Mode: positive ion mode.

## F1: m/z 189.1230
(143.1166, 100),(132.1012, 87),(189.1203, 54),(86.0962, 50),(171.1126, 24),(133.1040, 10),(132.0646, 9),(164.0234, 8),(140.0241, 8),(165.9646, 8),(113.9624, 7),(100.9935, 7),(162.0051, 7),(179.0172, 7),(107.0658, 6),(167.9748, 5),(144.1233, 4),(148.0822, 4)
C8H16N2O3, seen as [M+H]+. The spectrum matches Gly-Leu, CC(C)CC(NC(=O)CN)C(=O)O (MSI level 2). Regioisomers cannot be ruled out by MS2. Observed at 0.7 min.
Fragment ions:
- 86.0962 = C5H12N+
- 132.1012 = C6H14NO2+ loss of C2H3NO
- 143.1166 = C7H15N2O+ loss of CH2O2
- 171.1126 = C8H15N2O2+ loss of H2O

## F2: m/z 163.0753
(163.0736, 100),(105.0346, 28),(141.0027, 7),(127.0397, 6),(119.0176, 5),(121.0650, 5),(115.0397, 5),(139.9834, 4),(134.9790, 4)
Ion C10H11O2+, likely [M+H]+ of C10H10O2; structure open. Estimated probability 0.95. Observed at 1.4 min.
Ranked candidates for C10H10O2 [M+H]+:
- Benzoylacetone, CC(=O)CC(=O)c1ccccc1: 0.40
- 3-methyl-2,4-benzodioxepine, CC1OC=c2ccccc2=CO1: 0.12
- [6-(2-methoxyethenyl)cyclohexa-2,4-dien-1-ylidene]methanone, COC=CC1C=CC=CC1=C=O: 0.09
- Allyl benzoate, C=CCOC(=O)c1ccccc1: 0.06
- not listed: 0.33
Fragment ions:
- 105.0346 = C7H5O+ loss of C3H6O
- 121.0650 = C8H9O+ loss of C2H2O
- 163.0736 = C10H11O2+ precursor

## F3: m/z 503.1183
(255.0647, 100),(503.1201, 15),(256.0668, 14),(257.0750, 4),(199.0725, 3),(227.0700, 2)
Malonyldaidzin, O=C(O)CC(=O)OCC1OC(Oc2ccc3c(=O)c(-c4ccc(O)cc4)coc3c2)C(O)C(O)C1O or a close isomer (C24H22O12, [M+H]+). Likely class: Isoflavonoids. Estimated probability 0.99. Observed at 2.9 min.
Fragment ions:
- 255.0647 = C15H11O4+
- 503.1201 = C24H23O12+ precursor

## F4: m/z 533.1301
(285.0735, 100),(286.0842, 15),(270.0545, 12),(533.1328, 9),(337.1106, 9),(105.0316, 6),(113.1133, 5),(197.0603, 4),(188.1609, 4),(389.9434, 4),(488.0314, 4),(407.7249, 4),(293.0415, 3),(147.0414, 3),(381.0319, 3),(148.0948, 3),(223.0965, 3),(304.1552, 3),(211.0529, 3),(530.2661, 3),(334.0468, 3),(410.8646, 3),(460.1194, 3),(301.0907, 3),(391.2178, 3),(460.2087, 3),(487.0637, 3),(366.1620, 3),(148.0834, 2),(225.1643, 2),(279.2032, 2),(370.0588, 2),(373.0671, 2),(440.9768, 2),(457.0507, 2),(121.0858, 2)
Ion C25H25O13+, likely [M+H]+ of C25H24O13; structure open. Estimated probability 0.90. Observed at 2.9 min.
Ranked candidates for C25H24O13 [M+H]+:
- COc1ccc(-c2coc3cc(OC4OC(COC(=O)CC(=O)O)C(O)C(O)C4O)c(O)cc3c2=O)cc1: 0.06
- COc1ccc(-c2coc3cc(OC4OC(COC(=O)CC(=O)O)C(O)C(O)C4O)ccc3c2=O)cc1O: 0.05
- Biochanin A 7-(6-malonylglucoside), COc1ccc(-c2coc3cc(OC4OC(COC(=O)CC(=O)O)C(O)C(O)C4O)cc(O)c3c2=O)cc1: 0.04
- not listed: 0.85
Fragment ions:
- 197.0603 = C13H9O2+
- 285.0735 = C16H13O5+
- 533.1328 = C25H25O13+ precursor

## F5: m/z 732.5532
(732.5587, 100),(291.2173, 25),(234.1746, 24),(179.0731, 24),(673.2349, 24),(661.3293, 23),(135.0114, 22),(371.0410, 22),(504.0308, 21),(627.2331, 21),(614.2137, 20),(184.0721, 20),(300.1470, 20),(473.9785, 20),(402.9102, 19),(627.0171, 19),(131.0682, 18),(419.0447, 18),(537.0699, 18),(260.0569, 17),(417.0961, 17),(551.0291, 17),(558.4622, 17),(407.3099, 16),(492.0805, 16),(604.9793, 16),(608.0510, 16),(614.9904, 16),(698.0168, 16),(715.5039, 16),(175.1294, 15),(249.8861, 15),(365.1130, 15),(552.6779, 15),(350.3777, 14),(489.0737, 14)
phosphatidylcholine; PC 32:1; C40H78NO8P; [M+H]+. Sum composition; the individual chains are not resolved. Observed at 5.4 min.
Fragment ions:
- 184.0721 = C5H15NO4P+
- 291.2173 = C15H31O5+
- 350.3777 = C24H48N+
- 558.4622 = C32H65NO4P+
- 732.5587 = C40H79NO8P+ precursor

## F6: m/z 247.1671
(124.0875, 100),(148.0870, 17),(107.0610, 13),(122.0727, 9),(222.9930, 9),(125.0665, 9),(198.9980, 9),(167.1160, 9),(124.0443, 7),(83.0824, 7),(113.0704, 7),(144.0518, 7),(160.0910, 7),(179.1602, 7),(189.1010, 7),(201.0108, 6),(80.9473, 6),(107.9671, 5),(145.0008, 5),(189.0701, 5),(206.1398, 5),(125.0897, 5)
Ion formula C12H19N6+; adduct and structure open. Estimated probability 0.92. Observed at 7.9 min.
Fragment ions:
- 107.0610 = C6H7N2+
- 122.0727 = C6H8N3+
- 124.0875 = C6H10N3+
- 148.0870 = C8H10N3+ loss of C4H9N3
- 206.1398 = C10H16N5+ loss of C2H3N

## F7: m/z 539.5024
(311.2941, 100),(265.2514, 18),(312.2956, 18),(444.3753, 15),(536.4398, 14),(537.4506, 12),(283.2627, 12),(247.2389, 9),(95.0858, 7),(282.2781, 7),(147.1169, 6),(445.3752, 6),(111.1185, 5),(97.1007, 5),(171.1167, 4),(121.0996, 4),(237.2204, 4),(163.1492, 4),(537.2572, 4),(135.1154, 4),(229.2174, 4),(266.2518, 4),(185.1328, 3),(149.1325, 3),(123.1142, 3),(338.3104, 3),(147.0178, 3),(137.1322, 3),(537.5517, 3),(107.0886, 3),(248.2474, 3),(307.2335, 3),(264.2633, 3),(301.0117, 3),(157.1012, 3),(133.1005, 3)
Ion formula C34H67O4+; adduct and structure open. Likely class: Fatty Acyls. Estimated probability 1.00. Observed at 9.3 min.
Fragment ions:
- 95.0858 = C7H11+
- 97.1007 = C7H13+
- 121.0996 = C9H13+
- 147.1169 = C11H15+
- 163.1492 = C12H19+
- 171.1167 = C13H15+
- 237.2204 = C16H29O+
- 265.2514 = C18H33O+
- 283.2627 = C18H35O2+
- 311.2941 = C20H39O2+

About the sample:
Sample origin: Homo sapiens
Acquired on: impact
Run details: method: C18 reverse phase, ESI positive, Maxis Impact HD; material: feces; clinical group: healthy; time: day 6; extract: ethanol-water (9:1)
Data set: Malawi Legume Study
